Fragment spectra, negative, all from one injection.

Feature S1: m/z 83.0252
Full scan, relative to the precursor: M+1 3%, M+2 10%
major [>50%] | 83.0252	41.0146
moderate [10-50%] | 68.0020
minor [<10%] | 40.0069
Ion C3H3N2O-, likely [M-H]- of C3H4N2O; structure open. Observed at 521 s. CE 77.
Ranked candidates for C3H4N2O [M-H]-: 43% N-cyanoacetamide, CC(=O)NC#N | 57% something else

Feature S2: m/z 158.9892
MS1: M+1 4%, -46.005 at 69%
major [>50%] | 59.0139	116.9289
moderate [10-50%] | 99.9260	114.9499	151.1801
Unassigned. Observed at 523 s. CE 77.

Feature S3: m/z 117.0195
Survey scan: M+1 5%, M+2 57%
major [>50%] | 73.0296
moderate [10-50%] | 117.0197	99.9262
Ion C4H5O4-, likely [M-H]- of C4H6O4; structure open. Observed at 523 s. CE 77.
Ranked candidates for C4H6O4 [M-H]-: 37% Succinic acid, O=C(O)CCC(=O)O | 63% something else

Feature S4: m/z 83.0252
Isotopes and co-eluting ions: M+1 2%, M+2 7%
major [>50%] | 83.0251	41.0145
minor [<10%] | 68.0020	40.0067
Ion C3H3N2O-, likely [M-H]- of C3H4N2O; structure open. Observed at 524 s. CE 77.
Ranked candidates for C3H4N2O [M-H]-: 43% N-cyanoacetamide, CC(=O)NC#N | 57% something else

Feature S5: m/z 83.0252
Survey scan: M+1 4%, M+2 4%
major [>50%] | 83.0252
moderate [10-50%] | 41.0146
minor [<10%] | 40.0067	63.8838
The ion is C3H3N2O-. Observed at 527 s. CE 77.
Ranked candidates for C3H4N2O [M-H]-: 18% 1,3-Dihydroimidazol-2-one, O=c1[nH]cc[nH]1 | 4% Cyanoacetamide, N#CCC(N)=O | 78% something else

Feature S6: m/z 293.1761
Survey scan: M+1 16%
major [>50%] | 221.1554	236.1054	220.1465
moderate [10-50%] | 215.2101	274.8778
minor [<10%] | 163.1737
Formula only (level 4): ion C17H25O4-; adduct uncertain. Observed at 527 s. CE 77.

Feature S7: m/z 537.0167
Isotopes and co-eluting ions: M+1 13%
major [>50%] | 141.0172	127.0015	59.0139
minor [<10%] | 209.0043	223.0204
Unknown. Observed at 529 s. CE 77.

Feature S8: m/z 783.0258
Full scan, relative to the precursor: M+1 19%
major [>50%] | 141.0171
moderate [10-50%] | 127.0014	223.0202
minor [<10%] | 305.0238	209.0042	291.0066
Not annotated. Observed at 531 s. CE 77.

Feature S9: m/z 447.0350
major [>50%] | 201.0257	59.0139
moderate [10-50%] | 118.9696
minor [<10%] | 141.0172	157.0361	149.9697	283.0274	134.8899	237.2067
Not annotated. Observed at 532 s. CE 77.

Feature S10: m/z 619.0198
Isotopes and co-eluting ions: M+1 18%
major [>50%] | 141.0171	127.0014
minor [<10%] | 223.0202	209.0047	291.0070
Unassigned. Observed at 533 s. CE 77.

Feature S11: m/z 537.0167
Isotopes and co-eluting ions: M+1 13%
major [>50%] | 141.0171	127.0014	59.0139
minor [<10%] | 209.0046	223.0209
No confident match or formula. Observed at 537 s. CE 77.

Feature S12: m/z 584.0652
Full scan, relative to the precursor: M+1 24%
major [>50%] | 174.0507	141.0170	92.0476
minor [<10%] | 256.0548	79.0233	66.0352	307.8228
Unassigned. Observed at 539 s. CE 77.

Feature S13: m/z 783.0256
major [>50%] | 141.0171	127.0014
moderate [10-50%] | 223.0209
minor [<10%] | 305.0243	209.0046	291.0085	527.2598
Not annotated. Observed at 539 s. CE 77.

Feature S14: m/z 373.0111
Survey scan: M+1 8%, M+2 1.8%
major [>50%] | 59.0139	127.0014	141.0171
No confident match or formula. Observed at 540 s. CE 77.

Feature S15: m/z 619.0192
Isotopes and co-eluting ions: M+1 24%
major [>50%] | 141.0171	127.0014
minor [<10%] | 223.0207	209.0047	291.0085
No annotation. Observed at 541 s. CE 77.

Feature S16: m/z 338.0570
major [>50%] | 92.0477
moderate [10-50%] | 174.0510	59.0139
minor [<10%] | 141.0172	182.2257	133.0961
Unknown. Observed at 542 s. CE 77.

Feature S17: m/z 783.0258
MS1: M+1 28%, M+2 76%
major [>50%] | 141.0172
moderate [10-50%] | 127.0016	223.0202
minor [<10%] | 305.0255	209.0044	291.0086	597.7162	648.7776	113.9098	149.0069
Unknown. Observed at 543 s. CE 77.

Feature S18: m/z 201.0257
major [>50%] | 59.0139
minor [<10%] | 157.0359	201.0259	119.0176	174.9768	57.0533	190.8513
No confident match or formula. Observed at 543 s. CE 77.

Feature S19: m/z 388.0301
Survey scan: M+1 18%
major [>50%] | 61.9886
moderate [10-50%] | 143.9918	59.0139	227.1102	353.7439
Not annotated. Observed at 545 s. CE 77.

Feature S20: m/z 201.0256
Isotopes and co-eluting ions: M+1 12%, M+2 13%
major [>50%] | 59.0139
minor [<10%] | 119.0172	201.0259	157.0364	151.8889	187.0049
Not annotated. Observed at 548 s. CE 77.

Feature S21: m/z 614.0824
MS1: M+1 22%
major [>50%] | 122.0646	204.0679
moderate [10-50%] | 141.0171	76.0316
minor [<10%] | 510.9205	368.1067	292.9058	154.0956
Unknown. Observed at 552 s. CE 77.

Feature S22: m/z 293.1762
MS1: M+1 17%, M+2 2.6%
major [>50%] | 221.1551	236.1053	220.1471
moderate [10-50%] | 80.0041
Ion C17H25O4-, likely [M-H]- of C17H26O4; structure open. Observed at 564 s. CE 77.
Ranked candidates for C17H26O4 [M-H]-: 36% CC(C)(C)C1=CC(O)(CCC(=O)O)C=C(C(C)(C)C)C1=O | 4% CCOC(=O)C1=CC(O)(C(C)(C)C)C(=O)C(C(C)(C)C)=C1 | 4% (3,5-ditert-butyl-4-hydroxyphenyl) 3-hydroxypropanoate, CC(C)(C)c1cc(OC(=O)CCO)cc(C(C)(C)C)c1O | 56% something else

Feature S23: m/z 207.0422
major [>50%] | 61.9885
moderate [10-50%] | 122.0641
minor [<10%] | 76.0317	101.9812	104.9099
No confident match or formula. Observed at 565 s. CE 77.

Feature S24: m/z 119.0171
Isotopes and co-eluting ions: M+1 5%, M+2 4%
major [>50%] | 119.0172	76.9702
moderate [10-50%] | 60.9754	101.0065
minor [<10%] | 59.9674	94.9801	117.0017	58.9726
Best ion formula, uncertain: C4H7O2S-. Class: Sulfonyls. Observed at 565 s. CE 77.

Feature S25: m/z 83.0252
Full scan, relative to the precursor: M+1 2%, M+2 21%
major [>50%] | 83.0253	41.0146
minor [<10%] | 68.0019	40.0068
Ion C3H3N2O-, likely [M-H]- of C3H4N2O; structure open. Observed at 567 s. CE 77.
Ranked candidates for C3H4N2O [M-H]-: 43% N-cyanoacetamide, CC(=O)NC#N | 57% something else

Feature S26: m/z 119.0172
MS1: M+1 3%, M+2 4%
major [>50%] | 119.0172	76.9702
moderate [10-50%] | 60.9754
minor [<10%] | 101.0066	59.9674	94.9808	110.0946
Main product ions: 101.0066 C4H5OS-, 76.9702 CHO2S-, 60.9754 CHOS-. Best ion formula, uncertain: C4H7O2S-. Class: Sulfonyls. Observed at 568 s. CE 77.

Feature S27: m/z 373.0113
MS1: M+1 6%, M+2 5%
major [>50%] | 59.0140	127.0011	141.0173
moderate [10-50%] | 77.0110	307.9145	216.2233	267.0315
No confident match or formula. Observed at 570 s. CE 77.

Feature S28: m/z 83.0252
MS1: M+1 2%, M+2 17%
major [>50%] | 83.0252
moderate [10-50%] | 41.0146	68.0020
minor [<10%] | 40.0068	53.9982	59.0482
Ion C3H3N2O-, likely [M-H]- of C3H4N2O; structure open. Observed at 571 s. CE 77.
Ranked candidates for C3H4N2O [M-H]-: 43% N-cyanoacetamide, CC(=O)NC#N | 57% something else

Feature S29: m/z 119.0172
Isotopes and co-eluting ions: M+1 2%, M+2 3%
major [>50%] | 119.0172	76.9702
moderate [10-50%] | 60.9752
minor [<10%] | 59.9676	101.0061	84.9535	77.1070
Peaks explained: 76.9702 CHO2S-, 60.9752 CHOS-. Best ion formula, uncertain: C4H7O2S-. Class: Sulfonyls. Observed at 572 s. CE 77.

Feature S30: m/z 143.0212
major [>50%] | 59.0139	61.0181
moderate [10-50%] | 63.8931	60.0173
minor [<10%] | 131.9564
Unknown. Observed at 573 s. CE 77.

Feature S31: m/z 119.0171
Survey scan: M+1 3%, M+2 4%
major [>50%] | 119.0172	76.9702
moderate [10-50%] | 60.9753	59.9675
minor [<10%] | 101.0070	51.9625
Best ion formula, uncertain: C4H7O2S-. Class: Sulfonyls. Observed at 576 s. CE 77.

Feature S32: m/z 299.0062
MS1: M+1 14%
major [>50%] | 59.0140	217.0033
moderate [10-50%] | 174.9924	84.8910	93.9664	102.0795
No annotation. Observed at 576 s. CE 77.

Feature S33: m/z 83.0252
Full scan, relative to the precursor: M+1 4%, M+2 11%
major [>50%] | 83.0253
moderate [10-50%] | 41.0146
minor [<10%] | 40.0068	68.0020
Ion C3H3N2O-, likely [M-H]- of C3H4N2O; structure open. Observed at 578 s. CE 77.
Ranked candidates for C3H4N2O [M-H]-: 43% N-cyanoacetamide, CC(=O)NC#N | 57% something else

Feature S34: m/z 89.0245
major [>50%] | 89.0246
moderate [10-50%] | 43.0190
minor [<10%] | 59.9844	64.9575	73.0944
The ion is C3H5O3-. Observed at 579 s. CE 77.

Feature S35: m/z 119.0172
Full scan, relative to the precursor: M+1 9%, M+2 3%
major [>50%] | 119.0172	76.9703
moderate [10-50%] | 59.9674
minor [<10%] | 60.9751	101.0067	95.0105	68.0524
Best ion formula, uncertain: C4H7O2S-. Class: Sulfonyls. Observed at 579 s. CE 77.

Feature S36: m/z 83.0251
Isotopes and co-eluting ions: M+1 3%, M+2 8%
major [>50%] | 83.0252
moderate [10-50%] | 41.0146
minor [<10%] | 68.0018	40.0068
Ion C3H3N2O-, likely [M-H]- of C3H4N2O; structure open. Observed at 582 s. CE 77.
Ranked candidates for C3H4N2O [M-H]-: 43% N-cyanoacetamide, CC(=O)NC#N | 57% something else

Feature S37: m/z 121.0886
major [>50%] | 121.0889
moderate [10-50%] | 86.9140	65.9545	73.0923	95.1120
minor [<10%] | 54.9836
Unknown. Observed at 583 s. CE 77.

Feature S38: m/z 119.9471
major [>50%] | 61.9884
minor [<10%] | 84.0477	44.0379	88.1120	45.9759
No confident match or formula. Observed at 585 s. CE 77.

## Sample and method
Species: Escherichia coli
MS platform: Thermo Orbitrap Exploris 240
Material: bacterial cell pellet
Time: 0 h
Treatment: untreated growth control
Strain: clinical isolate
Study: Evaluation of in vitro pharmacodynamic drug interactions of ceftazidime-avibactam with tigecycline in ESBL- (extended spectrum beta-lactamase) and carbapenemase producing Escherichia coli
